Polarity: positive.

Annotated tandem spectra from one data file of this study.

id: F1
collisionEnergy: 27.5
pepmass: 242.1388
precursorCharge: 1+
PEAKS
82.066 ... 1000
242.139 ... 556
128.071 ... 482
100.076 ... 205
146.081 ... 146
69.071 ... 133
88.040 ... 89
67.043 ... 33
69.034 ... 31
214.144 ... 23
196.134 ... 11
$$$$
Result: Fragments: 146.081 C6H12NO3+, 128.071 C6H10NO2+, 100.076 C5H10NO+, 82.066 C5H8N+. Composition C12H20NO4+; not identified further. Likely class: Carboxylic acids and derivatives.

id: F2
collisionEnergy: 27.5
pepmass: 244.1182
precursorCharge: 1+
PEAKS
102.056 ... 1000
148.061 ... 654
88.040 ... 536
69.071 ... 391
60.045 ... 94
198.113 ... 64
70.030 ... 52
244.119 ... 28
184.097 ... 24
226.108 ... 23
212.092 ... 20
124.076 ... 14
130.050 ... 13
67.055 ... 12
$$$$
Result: Peaks explained: 148.061 C5H10NO4+, 102.056 C4H8NO2+. Likely formula C11H17NO5 ([M+H]+, ion C11H18NO5+). Likely class: Carboxylic acids and derivatives.

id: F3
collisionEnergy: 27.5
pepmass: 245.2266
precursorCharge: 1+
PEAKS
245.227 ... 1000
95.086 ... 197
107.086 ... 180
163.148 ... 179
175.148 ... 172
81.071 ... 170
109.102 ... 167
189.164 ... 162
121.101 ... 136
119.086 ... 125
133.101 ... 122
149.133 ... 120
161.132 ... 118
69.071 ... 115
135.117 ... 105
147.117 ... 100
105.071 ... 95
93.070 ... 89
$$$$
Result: Peaks explained: 175.148 C13H19+, 163.148 C12H19+, 107.086 C8H11+, 95.086 C7H11+. Composition C18H29+; not identified further.

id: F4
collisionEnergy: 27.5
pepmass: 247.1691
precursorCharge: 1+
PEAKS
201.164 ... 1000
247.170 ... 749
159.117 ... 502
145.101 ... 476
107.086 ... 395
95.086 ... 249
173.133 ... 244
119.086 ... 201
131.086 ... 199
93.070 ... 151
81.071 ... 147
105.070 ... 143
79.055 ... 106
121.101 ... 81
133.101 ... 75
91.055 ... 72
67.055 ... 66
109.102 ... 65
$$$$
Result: Main product ions: 201.164 C15H21+, 173.133 C13H17+, 159.117 C12H15+, 145.101 C11H13+, 107.086 C8H11+, 95.086 C7H11+. Composition C16H23O2+; not identified further.

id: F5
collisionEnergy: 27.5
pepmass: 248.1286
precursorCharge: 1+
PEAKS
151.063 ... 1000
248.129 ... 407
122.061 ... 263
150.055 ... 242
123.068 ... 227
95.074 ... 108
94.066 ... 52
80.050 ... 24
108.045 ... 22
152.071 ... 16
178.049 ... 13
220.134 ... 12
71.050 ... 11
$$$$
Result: Likely formula C14H17NO3 ([M+H]+, ion C14H18NO3+).
Ranked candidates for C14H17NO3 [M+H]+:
  Cc1ncc2c(c1O)C(C1CCCCC1=O)OC2 (0.28)
  C#CCOc1c(C)ncc2c1COC(C)(C)OC2 (0.05)
  not listed (0.67)

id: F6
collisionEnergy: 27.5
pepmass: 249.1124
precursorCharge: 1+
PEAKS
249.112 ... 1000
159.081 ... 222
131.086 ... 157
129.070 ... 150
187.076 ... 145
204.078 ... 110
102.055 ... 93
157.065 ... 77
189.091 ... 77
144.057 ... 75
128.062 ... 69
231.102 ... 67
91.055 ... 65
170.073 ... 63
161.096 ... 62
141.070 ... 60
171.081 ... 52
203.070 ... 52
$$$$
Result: Composition C14H17O4+; not identified further.

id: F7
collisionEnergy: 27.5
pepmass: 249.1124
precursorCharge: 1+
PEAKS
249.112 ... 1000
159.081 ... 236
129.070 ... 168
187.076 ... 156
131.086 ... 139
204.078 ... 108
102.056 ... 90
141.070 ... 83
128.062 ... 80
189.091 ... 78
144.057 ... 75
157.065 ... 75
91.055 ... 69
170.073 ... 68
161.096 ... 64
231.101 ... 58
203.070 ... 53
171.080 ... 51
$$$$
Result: Peaks explained: 189.091 C12H13O2+, 187.076 C12H11O2+, 159.081 C11H11O+, 141.070 C11H9+, 131.086 C10H11+, 129.070 C10H9+. Composition C14H17O4+; not identified further.

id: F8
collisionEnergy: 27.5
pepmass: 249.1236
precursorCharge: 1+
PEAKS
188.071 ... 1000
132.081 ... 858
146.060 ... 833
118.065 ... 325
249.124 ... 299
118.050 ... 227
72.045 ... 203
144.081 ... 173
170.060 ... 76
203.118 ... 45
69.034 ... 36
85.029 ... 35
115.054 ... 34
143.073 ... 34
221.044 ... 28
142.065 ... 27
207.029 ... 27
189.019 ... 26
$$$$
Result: Assigned ions: 188.071 C11H10NO2+, 146.060 C9H8NO+, 132.081 C9H10N+, 118.065 C8H8N+. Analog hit: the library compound | CC(NC(Cc1c[nH]c2ccccc12)C(=O)O)C(O)O | [M+H]+ | delta -30.0106 | -CH2O. Ion C13H17N2O3+, neutral C13H16N2O3. Treat the relationship as a lead only.

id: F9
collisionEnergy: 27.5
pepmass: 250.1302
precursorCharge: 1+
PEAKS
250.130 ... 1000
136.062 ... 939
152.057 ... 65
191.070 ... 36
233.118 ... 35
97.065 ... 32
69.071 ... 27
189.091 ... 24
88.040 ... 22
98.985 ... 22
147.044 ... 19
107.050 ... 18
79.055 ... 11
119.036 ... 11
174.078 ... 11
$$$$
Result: Fragment formulas: 152.057 C5H6N5O+, 136.062 C5H6N5+. Likely formula C11H15N5O2 ([M+H]+, ion C11H16N5O2+).

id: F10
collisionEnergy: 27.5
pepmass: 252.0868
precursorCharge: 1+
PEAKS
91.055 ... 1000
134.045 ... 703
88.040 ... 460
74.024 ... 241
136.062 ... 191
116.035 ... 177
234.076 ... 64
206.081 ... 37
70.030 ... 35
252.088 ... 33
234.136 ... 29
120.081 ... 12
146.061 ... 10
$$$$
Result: Fragments: 134.045 C4H8NO4+, 91.055 C7H7+, 88.040 C3H6NO2+. Neutral formula C12H13NO5 ([M+H]+); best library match Phenylacetylaspartic acid, SMILES O=C(O)CC(NC(=O)Cc1ccccc1)C(=O)O. (Carboxylic acids and derivatives)

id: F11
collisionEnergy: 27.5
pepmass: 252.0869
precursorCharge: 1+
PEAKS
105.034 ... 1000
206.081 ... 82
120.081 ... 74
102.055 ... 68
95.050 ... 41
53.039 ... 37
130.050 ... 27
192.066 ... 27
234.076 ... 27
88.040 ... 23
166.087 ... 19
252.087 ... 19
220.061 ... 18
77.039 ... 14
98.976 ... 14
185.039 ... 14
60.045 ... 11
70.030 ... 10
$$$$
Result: The precursor loses CH2O2 (formic acid (or H2O + CO)) to 206.081. Level 2: 2-(phenylcarbonylamino)pentanedioic acid | C12H13NO5 | [M+H]+ | O=C(O)CCC(N=C(O)c1ccccc1)C(=O)O. Belongs to Carboxylic acids and derivatives.

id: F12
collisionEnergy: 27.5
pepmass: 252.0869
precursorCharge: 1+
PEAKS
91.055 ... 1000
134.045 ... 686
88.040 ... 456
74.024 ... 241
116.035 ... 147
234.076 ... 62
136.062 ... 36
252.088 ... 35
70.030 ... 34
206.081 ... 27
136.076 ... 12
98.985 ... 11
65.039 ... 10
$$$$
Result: Peaks explained: 134.045 C4H8NO4+, 91.055 C7H7+, 88.040 C3H6NO2+. C12H13NO5, seen as [M+H]+. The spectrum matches Phenylacetylaspartic acid, c1(CC(=O)NC(CC(=O)O)C(=O)O)ccccc1 (MSI level 2). Compound class: Organic acids and derivatives / Carboxylic acids and derivatives.

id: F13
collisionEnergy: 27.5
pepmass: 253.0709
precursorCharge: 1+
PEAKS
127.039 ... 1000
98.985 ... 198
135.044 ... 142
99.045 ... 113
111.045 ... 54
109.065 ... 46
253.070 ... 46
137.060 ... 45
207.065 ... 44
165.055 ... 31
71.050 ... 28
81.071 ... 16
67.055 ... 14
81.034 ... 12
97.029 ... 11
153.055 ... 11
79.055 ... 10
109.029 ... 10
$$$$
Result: Fragment formulas: 135.044 C8H7O2+, 127.039 C6H7O3+, 99.045 C5H7O2+. Composition C12H13O6+; not identified further.

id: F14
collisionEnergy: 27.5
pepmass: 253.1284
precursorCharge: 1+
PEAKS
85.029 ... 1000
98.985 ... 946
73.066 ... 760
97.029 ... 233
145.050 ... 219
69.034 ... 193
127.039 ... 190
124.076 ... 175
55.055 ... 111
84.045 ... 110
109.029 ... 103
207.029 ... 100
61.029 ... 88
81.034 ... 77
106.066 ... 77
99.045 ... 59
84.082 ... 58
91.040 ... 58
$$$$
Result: Main product ions: 97.029 C5H5O2+, 85.029 C4H5O2+, 73.066 C4H9O+. Likely formula C10H20O7 ([M+H]+, ion C10H21O7+).

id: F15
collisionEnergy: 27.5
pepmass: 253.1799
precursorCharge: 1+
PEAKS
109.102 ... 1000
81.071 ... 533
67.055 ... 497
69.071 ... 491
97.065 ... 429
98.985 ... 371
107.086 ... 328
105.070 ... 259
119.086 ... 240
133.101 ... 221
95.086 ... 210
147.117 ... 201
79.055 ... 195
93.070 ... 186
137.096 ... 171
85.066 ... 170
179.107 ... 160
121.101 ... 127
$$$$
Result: Peaks explained: 109.102 C8H13+, 81.071 C6H9+. Composition C15H25O3+; not identified further.

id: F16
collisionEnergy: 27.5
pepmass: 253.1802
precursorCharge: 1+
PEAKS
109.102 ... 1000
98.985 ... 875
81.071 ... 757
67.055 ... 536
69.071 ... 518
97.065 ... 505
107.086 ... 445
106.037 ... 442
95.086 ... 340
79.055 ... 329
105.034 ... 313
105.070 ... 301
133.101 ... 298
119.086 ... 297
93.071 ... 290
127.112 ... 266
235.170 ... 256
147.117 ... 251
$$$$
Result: Assigned ions: 109.102 C8H13+, 81.071 C6H9+. Composition C15H25O3+; not identified further.

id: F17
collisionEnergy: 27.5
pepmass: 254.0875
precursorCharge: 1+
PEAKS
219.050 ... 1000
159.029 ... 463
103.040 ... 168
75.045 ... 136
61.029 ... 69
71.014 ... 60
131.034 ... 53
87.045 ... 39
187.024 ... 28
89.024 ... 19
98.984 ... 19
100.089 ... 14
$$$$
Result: Fragment formulas: 219.050 C8H11O7+, 159.029 C6H7O5+, 103.040 C4H7O3+, 75.045 C3H7O2+. Likely formula C8H12O8 ([M+NH4]+, ion C8H16NO8+).
Ranked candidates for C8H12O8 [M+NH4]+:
  COC(=O)C(O)C(O)(C(=O)OC)C(=O)OC (in silico) (0.13)
  COC(=O)C(O)C(O)(CC(=O)O)C(=O)OC (0.09)
  not listed (0.78)

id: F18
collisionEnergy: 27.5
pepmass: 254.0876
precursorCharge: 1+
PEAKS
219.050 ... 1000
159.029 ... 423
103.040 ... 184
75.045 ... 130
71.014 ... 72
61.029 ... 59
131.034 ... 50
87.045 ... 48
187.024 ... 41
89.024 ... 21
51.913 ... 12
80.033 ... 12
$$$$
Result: Peaks explained: 219.050 C8H11O7+, 159.029 C6H7O5+, 103.040 C4H7O3+, 75.045 C3H7O2+. Likely formula C8H12O8 ([M+NH4]+, ion C8H16NO8+).
Ranked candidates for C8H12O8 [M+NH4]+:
  COC(=O)C(O)C(O)(C(=O)OC)C(=O)OC (in silico) (0.13)
  COC(=O)C(O)C(O)(CC(=O)O)C(=O)OC (0.09)
  not listed (0.78)

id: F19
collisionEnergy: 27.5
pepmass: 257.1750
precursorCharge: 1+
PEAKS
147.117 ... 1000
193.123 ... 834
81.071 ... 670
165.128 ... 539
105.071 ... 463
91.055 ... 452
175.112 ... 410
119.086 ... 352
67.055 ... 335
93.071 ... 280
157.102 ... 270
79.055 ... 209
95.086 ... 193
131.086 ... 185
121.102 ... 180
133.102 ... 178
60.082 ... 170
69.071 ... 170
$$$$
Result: Fragments: 193.123 C12H17O2+, 165.128 C11H17O+, 147.117 C11H15+, 105.071 C8H9+, 91.055 C7H7+, 81.071 C6H9+. Likely formula C14H24O4 ([M+H]+, ion C14H25O4+). Likely class: Fatty Acyls.
Ranked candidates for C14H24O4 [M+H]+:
  dimethyl (E)-dodec-2-enedioate, COC(=O)C=CCCCCCCCCC(=O)OC (0.17)
  dimethyl (E)-5,6-dimethyldec-5-enedioate, COC(=O)CCCC(C)=C(C)CCCC(=O)OC (0.05)
  dimethyl 6-methylideneundecanedioate, C=C(CCCCC(=O)OC)CCCCC(=O)OC (0.03)
  not listed (0.75)

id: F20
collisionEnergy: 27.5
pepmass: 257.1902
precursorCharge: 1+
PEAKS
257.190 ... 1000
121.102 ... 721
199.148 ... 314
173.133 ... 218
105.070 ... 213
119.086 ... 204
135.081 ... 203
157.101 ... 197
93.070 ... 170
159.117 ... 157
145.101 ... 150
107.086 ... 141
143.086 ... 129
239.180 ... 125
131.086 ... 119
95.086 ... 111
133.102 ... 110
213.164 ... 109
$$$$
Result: Fragments: 199.148 C15H19+, 173.133 C13H17+, 135.081 C9H11O+, 121.102 C9H13+, 119.086 C9H11+, 105.070 C8H9+. Composition C18H25O+; not identified further. Likely class: Prenol lipids.

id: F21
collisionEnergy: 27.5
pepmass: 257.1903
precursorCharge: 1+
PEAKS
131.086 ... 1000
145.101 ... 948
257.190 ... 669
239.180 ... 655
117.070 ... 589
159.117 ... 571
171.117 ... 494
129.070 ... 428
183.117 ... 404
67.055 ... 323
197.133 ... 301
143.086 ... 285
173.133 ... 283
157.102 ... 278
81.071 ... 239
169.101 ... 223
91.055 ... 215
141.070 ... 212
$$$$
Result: Main product ions: 145.101 C11H13+, 131.086 C10H11+. Composition C18H25O+; not identified further.

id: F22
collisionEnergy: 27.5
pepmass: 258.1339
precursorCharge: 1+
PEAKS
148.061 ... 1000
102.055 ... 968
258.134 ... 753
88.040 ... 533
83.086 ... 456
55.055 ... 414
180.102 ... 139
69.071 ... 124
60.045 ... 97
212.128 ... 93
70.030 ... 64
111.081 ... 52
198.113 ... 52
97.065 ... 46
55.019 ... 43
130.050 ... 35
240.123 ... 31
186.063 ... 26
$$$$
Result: Assigned ions: 148.061 C5H10NO4+, 102.055 C4H8NO2+, 88.040 C3H6NO2+, 83.086 C6H11+. Composition C12H20NO5+; not identified further. Likely class: Carboxylic acids and derivatives.

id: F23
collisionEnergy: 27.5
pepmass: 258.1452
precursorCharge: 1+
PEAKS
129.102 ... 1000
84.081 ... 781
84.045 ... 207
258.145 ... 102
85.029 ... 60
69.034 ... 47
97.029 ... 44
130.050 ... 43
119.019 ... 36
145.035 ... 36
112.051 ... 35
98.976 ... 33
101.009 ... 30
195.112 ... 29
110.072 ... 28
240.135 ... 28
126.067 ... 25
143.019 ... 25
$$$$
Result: Assigned ions: 129.102 C6H13N2O+, 84.081 C5H10N+. Composition C11H20N3O4+; not identified further. Likely class: Carboxylic acids and derivatives.
Ranked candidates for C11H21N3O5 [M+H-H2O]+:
  gamma-Glutamyllysine, NCCCCC(NC(=O)CCC(N)C(=O)O)C(=O)O (0.13)
  not listed (0.87)

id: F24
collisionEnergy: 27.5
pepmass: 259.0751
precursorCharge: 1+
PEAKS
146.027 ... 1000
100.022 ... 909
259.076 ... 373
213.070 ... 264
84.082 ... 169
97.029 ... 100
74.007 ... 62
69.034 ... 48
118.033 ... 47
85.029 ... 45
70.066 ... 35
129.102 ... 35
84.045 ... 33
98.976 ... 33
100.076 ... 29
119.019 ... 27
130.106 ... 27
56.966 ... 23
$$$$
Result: Assigned ions: 213.070 C9H13N2O2S+, 146.027 C5H8NO2S+, 100.022 C4H6NS+. Composition C10H15N2O4S+; not identified further. Likely class: Carboxylic acids and derivatives.

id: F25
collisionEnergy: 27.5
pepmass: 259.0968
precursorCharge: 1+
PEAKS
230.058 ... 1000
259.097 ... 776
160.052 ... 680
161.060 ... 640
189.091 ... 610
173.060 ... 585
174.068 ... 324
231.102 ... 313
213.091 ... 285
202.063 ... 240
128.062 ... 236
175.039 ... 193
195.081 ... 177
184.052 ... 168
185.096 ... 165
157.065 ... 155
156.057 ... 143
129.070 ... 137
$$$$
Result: Fragments: 189.091 C12H13O2+, 173.060 C11H9O2+, 161.060 C10H9O2+. Composition C15H15O4+; not identified further.

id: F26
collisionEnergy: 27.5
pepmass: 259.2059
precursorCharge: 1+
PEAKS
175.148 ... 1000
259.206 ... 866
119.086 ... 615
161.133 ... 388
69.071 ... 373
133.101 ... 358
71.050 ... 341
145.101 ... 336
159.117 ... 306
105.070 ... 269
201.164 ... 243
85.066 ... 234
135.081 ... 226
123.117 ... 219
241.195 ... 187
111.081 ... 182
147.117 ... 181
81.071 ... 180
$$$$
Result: Fragments: 175.148 C13H19+, 161.133 C12H17+, 119.086 C9H11+. Composition C18H27O+; not identified further. Likely class: Prenol lipids.

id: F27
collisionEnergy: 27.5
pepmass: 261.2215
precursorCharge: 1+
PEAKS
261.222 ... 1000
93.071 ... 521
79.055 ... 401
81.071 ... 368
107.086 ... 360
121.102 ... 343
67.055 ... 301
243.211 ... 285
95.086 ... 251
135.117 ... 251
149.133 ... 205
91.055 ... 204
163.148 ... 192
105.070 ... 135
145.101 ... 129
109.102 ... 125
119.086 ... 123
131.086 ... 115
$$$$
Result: Composition C18H29O+; not identified further.

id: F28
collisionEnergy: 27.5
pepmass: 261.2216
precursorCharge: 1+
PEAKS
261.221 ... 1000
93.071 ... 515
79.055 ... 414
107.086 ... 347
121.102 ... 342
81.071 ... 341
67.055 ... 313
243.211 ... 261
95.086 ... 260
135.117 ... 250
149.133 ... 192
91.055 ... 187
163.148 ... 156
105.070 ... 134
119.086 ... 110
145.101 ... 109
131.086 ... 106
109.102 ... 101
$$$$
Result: Fragments: 93.071 C7H9+, 79.055 C6H7+. Composition C18H29O+; not identified further.

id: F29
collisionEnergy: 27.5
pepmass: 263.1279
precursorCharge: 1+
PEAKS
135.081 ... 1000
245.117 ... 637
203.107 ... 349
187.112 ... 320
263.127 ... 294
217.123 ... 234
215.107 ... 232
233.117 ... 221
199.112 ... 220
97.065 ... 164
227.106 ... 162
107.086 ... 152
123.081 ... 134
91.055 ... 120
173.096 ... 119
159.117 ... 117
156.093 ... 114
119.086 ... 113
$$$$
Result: Fragments: 245.117 C15H17O3+, 203.107 C13H15O2+, 187.112 C13H15O+, 135.081 C9H11O+. Level 3: related to the [M+H]+ ion of Rupestonic acid, C=C(C(=O)O)C1CCC(C)C2CC(=O)C(C)=C2C1, with +O -H2 (+13.9793 Da). Formula C15H18O4, [M+H]+. Treat the relationship as a lead only.
